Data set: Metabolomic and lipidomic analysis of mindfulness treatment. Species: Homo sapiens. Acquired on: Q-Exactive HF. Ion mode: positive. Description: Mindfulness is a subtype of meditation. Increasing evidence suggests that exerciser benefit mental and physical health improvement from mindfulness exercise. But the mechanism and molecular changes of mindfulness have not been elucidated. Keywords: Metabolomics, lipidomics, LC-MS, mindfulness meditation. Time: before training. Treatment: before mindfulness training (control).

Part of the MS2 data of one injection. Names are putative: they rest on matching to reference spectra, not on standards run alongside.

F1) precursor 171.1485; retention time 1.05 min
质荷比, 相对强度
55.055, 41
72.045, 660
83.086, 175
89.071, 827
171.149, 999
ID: Ion C9H19N2O+, likely [M+H]+ of C9H18N2O; structure open. Estimated probability 0.91.
Peaks: 55.055 = C4H7+ | 72.045 = C3H6NO+ | 83.086 = C6H11+ | 89.071 = C3H9N2O+ | 171.149 = C9H19N2O+ (precursor)
Structure candidates for C9H18N2O [M+H]+, most likely first: 3-Cyclohexyl-1,1-dimethylurea, CN(C)C(=O)NC1CCCCC1 0.28 | not listed 0.72

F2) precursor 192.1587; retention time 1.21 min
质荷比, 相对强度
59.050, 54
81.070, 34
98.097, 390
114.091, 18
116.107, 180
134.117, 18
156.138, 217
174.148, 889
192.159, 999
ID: [M+H]+, C9H21NO3, CC(O)CN(CC(C)O)CC(C)O, Triisopropanolamine [level 2].
Peaks: 59.050 = C3H7O+ | 81.070 = C6H9+ | 98.097 = C6H12N+ | 114.091 = C6H12NO+ | 116.107 = C6H14NO+ | 156.138 = C9H18NO+ | 174.148 = C9H20NO2+ | 192.159 = C9H22NO3+ (precursor)

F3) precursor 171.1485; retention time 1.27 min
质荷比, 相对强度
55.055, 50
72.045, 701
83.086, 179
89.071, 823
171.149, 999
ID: Ion C9H19N2O+, likely [M+H]+ of C9H18N2O; structure open. Estimated probability 0.91.
Peaks: 55.055 = C4H7+ | 72.045 = C3H6NO+ | 83.086 = C6H11+ | 89.071 = C3H9N2O+ | 171.149 = C9H19N2O+ (precursor)
Structure candidates for C9H18N2O [M+H]+, most likely first: 3-Cyclohexyl-1,1-dimethylurea, CN(C)C(=O)NC1CCCCC1 0.28 | not listed 0.72

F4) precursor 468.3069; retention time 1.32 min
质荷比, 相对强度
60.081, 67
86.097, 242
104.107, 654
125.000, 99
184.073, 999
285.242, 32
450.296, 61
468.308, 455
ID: Fragments are those of a lysophosphatidylcholine. Mass fits LPC 14:0, C22H46NO7P, as [M+H]+. The spectrum gives chain length, not branching or attachment site.
Peaks: 60.081 = C3H10N+ | 86.097 = C5H12N+ | 104.107 = C5H14NO+ | 125.000 = C2H6O4P+ | 184.073 = C5H15NO4P+ | 450.296 = C22H45NO6P+ | 468.308 = C22H47NO7P+ (precursor)

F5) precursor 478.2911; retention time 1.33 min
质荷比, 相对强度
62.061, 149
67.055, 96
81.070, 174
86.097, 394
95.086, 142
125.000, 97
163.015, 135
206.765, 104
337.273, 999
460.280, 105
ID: Lipid: LPE 18:2 (C23H44NO7P, [M+H]+).
Peaks: 62.061 = C2H8NO+ | 67.055 = C5H7+ | 81.070 = C6H9+ | 95.086 = C7H11+ | 163.015 = C5H8O4P+ | 337.273 = C21H37O3+

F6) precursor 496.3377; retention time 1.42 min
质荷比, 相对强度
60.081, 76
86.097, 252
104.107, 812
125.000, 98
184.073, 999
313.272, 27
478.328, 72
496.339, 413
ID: LPC 16:0, C24H50NO7P, [M+H]+; lysophosphatidylcholine by its class-specific fragments. The spectrum gives chain length, not branching or attachment site.
Peaks: 60.081 = C3H10N+ | 86.097 = C5H12N+ | 104.107 = C5H14NO+ | 125.000 = C2H6O4P+ | 184.073 = C5H15NO4P+ | 478.328 = C24H49NO6P+ | 496.339 = C24H51NO7P+ (precursor)

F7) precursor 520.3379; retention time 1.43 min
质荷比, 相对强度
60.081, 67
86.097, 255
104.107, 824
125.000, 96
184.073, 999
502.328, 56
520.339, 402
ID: lysophosphatidylcholine; LPC 18:2; C26H50NO7P; [M+H]+.
Peaks: 60.081 = C3H10N+ | 86.097 = C5H12N+ | 104.107 = C5H14NO+ | 125.000 = C2H6O4P+ | 184.073 = C5H15NO4P+ | 502.328 = C26H49NO6P+ | 520.339 = C26H51NO7P+ (precursor)

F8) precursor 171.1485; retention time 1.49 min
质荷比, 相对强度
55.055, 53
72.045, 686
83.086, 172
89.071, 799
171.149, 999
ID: Ion C9H19N2O+, likely [M+H]+ of C9H18N2O; structure open. Estimated probability 0.91.
Peaks: 55.055 = C4H7+ | 72.045 = C3H6NO+ | 83.086 = C6H11+ | 89.071 = C3H9N2O+ | 171.149 = C9H19N2O+ (precursor)
Structure candidates for C9H18N2O [M+H]+, most likely first: 3-Cyclohexyl-1,1-dimethylurea, CN(C)C(=O)NC1CCCCC1 0.28 | not listed 0.72

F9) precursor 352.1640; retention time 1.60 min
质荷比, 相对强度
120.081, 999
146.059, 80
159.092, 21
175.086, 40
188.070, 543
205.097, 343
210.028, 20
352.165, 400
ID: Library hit: H-phe-trp-oh; C20H21N3O3; [M+H]+; NC(Cc1ccccc1)C(=O)NC(Cc1c[nH]c2ccccc12)C(=O)O.
Peaks: 120.081 = C8H10N+ phenylalanine immonium | 146.059 = C9H8NO+ | 159.092 = C10H11N2+ tryptophan immonium | 188.070 = C11H10NO2+ | 205.097 = C11H13N2O2+ | 352.165 = C20H22N3O3+ (precursor)

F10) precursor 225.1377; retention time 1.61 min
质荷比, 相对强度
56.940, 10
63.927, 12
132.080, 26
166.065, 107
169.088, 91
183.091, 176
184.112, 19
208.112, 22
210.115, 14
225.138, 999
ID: Ion C15H17N2+, likely [M+H]+ of C15H16N2; structure open. Estimated probability 0.89.
Peaks: 132.080 = C9H10N+ | 166.065 = C12H8N+ | 169.088 = C12H11N+• | 183.091 = C12H11N2+ | 184.112 = C13H14N+ | 208.112 = C15H14N+ | 225.138 = C15H17N2+ (precursor)

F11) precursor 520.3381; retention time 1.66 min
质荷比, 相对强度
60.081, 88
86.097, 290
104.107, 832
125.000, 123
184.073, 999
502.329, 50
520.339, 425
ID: lysophosphatidylcholine; LPC 18:2; C26H50NO7P; [M+H]+. Double-bond position and branching are not determined.
Peaks: 60.081 = C3H10N+ | 86.097 = C5H12N+ | 104.107 = C5H14NO+ | 125.000 = C2H6O4P+ | 184.073 = C5H15NO4P+ | 502.329 = C26H49NO6P+ | 520.339 = C26H51NO7P+ (precursor)

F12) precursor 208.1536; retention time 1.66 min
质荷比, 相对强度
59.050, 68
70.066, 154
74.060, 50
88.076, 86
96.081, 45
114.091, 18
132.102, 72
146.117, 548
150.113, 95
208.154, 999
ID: Composition C9H22NO4+; not identified further. Estimated probability 1.00.
Peaks: 59.050 = C3H7O+ | 70.066 = C4H8N+ | 74.060 = C3H8NO+ | 88.076 = C4H10NO+ | 96.081 = C6H10N+ | 132.102 = C6H14NO2+ | 146.117 = C7H16NO2+ | 150.113 = C6H16NO3+ | 208.154 = C9H22NO4+ (precursor)

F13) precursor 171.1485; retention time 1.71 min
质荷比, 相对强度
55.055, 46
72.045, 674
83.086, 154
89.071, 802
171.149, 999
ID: Ion C9H19N2O+, likely [M+H]+ of C9H18N2O; structure open. Estimated probability 0.91.
Peaks: 55.055 = C4H7+ | 72.045 = C3H6NO+ | 83.086 = C6H11+ | 89.071 = C3H9N2O+ | 171.149 = C9H19N2O+ (precursor)
Structure candidates for C9H18N2O [M+H]+, most likely first: 3-Cyclohexyl-1,1-dimethylurea, CN(C)C(=O)NC1CCCCC1 0.28 | not listed 0.72

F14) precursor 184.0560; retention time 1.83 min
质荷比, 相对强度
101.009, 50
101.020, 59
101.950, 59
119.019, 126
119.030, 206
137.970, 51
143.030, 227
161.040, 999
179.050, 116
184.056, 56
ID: Not annotated.

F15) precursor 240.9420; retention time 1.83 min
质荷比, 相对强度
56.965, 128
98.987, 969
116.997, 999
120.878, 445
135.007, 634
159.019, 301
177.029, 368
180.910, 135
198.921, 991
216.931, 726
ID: Unknown.

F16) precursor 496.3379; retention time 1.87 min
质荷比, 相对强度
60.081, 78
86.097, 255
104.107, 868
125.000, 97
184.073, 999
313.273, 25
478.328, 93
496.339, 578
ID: lysophosphatidylcholine; LPC 16:0; C24H50NO7P; [M+H]+. Branching and the place of the chain on the backbone are not determined.
Peaks: 60.081 = C3H10N+ | 86.097 = C5H12N+ | 104.107 = C5H14NO+ | 125.000 = C2H6O4P+ | 184.073 = C5H15NO4P+ | 478.328 = C24H49NO6P+ | 496.339 = C24H51NO7P+ (precursor)

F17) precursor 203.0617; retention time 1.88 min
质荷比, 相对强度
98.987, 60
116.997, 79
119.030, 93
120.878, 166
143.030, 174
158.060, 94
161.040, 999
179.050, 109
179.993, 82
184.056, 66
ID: Not annotated.

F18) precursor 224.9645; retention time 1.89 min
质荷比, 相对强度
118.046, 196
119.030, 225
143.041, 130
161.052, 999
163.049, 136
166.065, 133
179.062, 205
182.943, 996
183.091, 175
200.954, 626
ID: Unassigned.

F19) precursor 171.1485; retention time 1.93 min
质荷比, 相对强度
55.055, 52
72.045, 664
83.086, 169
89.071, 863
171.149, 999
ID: Ion C9H19N2O+, likely [M+H]+ of C9H18N2O; structure open. Estimated probability 0.91.
Peaks: 55.055 = C4H7+ | 72.045 = C3H6NO+ | 83.086 = C6H11+ | 89.071 = C3H9N2O+ | 171.149 = C9H19N2O+ (precursor)
Structure candidates for C9H18N2O [M+H]+, most likely first: 3-Cyclohexyl-1,1-dimethylurea, CN(C)C(=O)NC1CCCCC1 0.28 | not listed 0.72

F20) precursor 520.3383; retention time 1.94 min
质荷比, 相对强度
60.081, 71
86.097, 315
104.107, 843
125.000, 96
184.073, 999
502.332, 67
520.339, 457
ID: lysophosphatidylcholine; LPC 18:2; C26H50NO7P; [M+H]+.
Peaks: 60.081 = C3H10N+ | 86.097 = C5H12N+ | 104.107 = C5H14NO+ | 125.000 = C2H6O4P+ | 184.073 = C5H15NO4P+ | 520.339 = C26H51NO7P+ (precursor)

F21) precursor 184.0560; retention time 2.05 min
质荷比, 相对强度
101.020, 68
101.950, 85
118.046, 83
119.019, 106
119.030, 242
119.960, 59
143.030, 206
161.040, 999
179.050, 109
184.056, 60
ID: No confident match or formula.

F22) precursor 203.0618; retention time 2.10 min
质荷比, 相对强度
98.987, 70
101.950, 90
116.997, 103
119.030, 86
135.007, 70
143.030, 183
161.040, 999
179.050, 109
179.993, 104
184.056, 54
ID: Unknown.

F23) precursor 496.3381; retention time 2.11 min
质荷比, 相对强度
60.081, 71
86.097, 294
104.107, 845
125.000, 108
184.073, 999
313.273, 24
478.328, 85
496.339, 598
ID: lysophosphatidylcholine; LPC 16:0; C24H50NO7P; [M+H]+. The spectrum gives chain length, not branching or attachment site.
Peaks: 60.081 = C3H10N+ | 86.097 = C5H12N+ | 104.107 = C5H14NO+ | 125.000 = C2H6O4P+ | 184.073 = C5H15NO4P+ | 478.328 = C24H49NO6P+ | 496.339 = C24H51NO7P+ (precursor)

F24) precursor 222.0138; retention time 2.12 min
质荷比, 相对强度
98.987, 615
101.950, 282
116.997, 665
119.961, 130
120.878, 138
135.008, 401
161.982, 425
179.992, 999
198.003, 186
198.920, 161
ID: Unknown.

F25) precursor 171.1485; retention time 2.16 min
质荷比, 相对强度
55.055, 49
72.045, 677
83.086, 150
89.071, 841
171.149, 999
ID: Ion C9H19N2O+, likely [M+H]+ of C9H18N2O; structure open. Estimated probability 0.91.
Peaks: 55.055 = C4H7+ | 72.045 = C3H6NO+ | 83.086 = C6H11+ | 89.071 = C3H9N2O+ | 171.149 = C9H19N2O+ (precursor)
Structure candidates for C9H18N2O [M+H]+, most likely first: 3-Cyclohexyl-1,1-dimethylurea, CN(C)C(=O)NC1CCCCC1 0.28 | not listed 0.72

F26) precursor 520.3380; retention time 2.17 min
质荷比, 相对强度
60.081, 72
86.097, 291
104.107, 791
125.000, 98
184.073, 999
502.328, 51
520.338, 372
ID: Lipid: LPC 18:2 (C26H50NO7P, [M+H]+). The chain is known only by its carbons and double bonds.
Peaks: 60.081 = C3H10N+ | 86.097 = C5H12N+ | 104.107 = C5H14NO+ | 125.000 = C2H6O4P+ | 184.073 = C5H15NO4P+ | 502.328 = C26H49NO6P+ | 520.338 = C26H51NO7P+ (precursor)

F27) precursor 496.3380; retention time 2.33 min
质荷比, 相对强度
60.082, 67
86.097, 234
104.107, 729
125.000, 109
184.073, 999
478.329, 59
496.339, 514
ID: lysophosphatidylcholine; LPC 16:0; C24H50NO7P; [M+H]+. The spectrum gives chain length, not branching or attachment site.
Peaks: 60.082 = C3H10N+ | 86.097 = C5H12N+ | 104.107 = C5H14NO+ | 125.000 = C2H6O4P+ | 184.073 = C5H15NO4P+ | 478.329 = C24H49NO6P+ | 496.339 = C24H51NO7P+ (precursor)

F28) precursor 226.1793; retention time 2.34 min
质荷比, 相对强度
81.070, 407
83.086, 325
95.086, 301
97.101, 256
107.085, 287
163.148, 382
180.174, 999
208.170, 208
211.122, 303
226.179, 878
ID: Composition C13H24NO2+; not identified further. Estimated probability 1.00.
Peaks: 81.070 = C6H9+ | 83.086 = C6H11+ | 95.086 = C7H11+ | 97.101 = C7H13+ | 107.085 = C8H11+ | 163.148 = C12H19+ | 180.174 = C12H22N+ | 208.170 = C13H22NO+ | 226.179 = C13H24NO2+ (precursor)
Structure candidates, most likely first: 13-amino-13-oxotridecanoic acid, NC(=O)CCCCCCCCCCCC(=O)O as [M+H-H2O]+ (in silico) 0.09 | azacyclotetradecane-2,14-dione, O=C1CCCCCCCCCCCC(=O)N1 as [M+H]+ 0.03 | 12-(methylamino)-12-oxododecanoic acid, CNC(=O)CCCCCCCCCCC(=O)O as [M+H-H2O]+ 0.03 | not listed 0.85

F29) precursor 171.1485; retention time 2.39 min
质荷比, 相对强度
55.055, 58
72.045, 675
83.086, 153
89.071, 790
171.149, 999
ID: Ion C9H19N2O+, likely [M+H]+ of C9H18N2O; structure open. Estimated probability 0.91.
Peaks: 55.055 = C4H7+ | 72.045 = C3H6NO+ | 83.086 = C6H11+ | 89.071 = C3H9N2O+ | 171.149 = C9H19N2O+ (precursor)
Structure candidates for C9H18N2O [M+H]+, most likely first: 3-Cyclohexyl-1,1-dimethylurea, CN(C)C(=O)NC1CCCCC1 0.28 | not listed 0.72

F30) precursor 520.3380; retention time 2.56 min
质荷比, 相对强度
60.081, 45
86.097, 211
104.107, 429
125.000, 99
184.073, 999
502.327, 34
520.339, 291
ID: [M+H]+ of LPC 18:2, C26H50NO7P (rule-based lipid annotation).
Peaks: 60.081 = C3H10N+ | 86.097 = C5H12N+ | 104.107 = C5H14NO+ | 125.000 = C2H6O4P+ | 184.073 = C5H15NO4P+ | 520.339 = C26H51NO7P+ (precursor)

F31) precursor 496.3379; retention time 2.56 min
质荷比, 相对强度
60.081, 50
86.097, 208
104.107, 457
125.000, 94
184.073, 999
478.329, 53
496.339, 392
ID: Fragments are those of a lysophosphatidylcholine. Mass fits LPC 16:0, C24H50NO7P, as [M+H]+.
Peaks: 60.081 = C3H10N+ | 86.097 = C5H12N+ | 104.107 = C5H14NO+ | 125.000 = C2H6O4P+ | 184.073 = C5H15NO4P+ | 478.329 = C24H49NO6P+ | 496.339 = C24H51NO7P+ (precursor)

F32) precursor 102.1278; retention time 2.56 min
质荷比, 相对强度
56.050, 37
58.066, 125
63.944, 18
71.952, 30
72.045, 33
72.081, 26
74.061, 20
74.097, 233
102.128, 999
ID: Ion C6H16N+, likely [M+H]+ of C6H15N; structure open. Likely class: Organonitrogen compounds. Estimated probability 0.90.
Peaks: 58.066 = C3H8N+ | 72.081 = C4H10N+ | 74.097 = C4H12N+ | 102.128 = C6H16N+ (precursor)
Structure candidates for C6H15N [M+H]+, most likely first: Triethylamine, CCN(CC)CC 0.45 | not listed 0.55

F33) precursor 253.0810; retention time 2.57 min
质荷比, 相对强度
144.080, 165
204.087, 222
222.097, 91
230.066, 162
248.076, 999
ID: No confident match or formula.

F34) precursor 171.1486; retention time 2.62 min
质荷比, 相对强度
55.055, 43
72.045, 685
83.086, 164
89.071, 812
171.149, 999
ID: Ion C9H19N2O+, likely [M+H]+ of C9H18N2O; structure open. Estimated probability 0.91.
Peaks: 55.055 = C4H7+ | 72.045 = C3H6NO+ | 83.086 = C6H11+ | 89.071 = C3H9N2O+ | 171.149 = C9H19N2O+ (precursor)
Structure candidates for C9H18N2O [M+H]+, most likely first: 3-Cyclohexyl-1,1-dimethylurea, CN(C)C(=O)NC1CCCCC1 0.28 | not listed 0.72

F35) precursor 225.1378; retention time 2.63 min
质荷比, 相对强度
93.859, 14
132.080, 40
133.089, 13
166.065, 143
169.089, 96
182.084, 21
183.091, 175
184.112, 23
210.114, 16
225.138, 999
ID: Ion C15H17N2+, likely [M+H]+ of C15H16N2; structure open. Estimated probability 0.89.
Peaks: 132.080 = C9H10N+ | 166.065 = C12H8N+ | 169.089 = C12H11N+• | 182.084 = C12H10N2+• | 183.091 = C12H11N2+ | 184.112 = C13H14N+ | 225.138 = C15H17N2+ (precursor)

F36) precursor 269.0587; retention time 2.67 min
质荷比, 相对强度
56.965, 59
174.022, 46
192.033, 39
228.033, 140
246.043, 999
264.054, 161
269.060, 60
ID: No confident match or formula.

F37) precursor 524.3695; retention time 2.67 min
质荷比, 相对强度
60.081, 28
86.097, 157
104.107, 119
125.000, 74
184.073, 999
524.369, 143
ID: Lipid: LPC 18:0 (C26H54NO7P, [M+H]+). The spectrum gives chain length, not branching or attachment site.
Peaks: 86.097 = C5H12N+ | 104.107 = C5H14NO+ | 125.000 = C2H6O4P+ | 184.073 = C5H15NO4P+ | 524.369 = C26H55NO7P+ (precursor)

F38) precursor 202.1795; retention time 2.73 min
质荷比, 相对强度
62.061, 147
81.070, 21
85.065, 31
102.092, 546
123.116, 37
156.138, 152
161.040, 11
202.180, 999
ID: [M+H]+ of 4-Hydroxy-1-(2-hydroxyethyl)-2,2,6,6-tetramethylpiperidine (C11H23NO2); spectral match. CC1(C)CC(O)CC(C)(C)N1CCO.
Peaks: 62.061 = C2H8NO+ | 81.070 = C6H9+ | 85.065 = C5H9O+ | 102.092 = C5H12NO+ | 123.116 = C9H15+ | 202.180 = C11H24NO2+ (precursor)
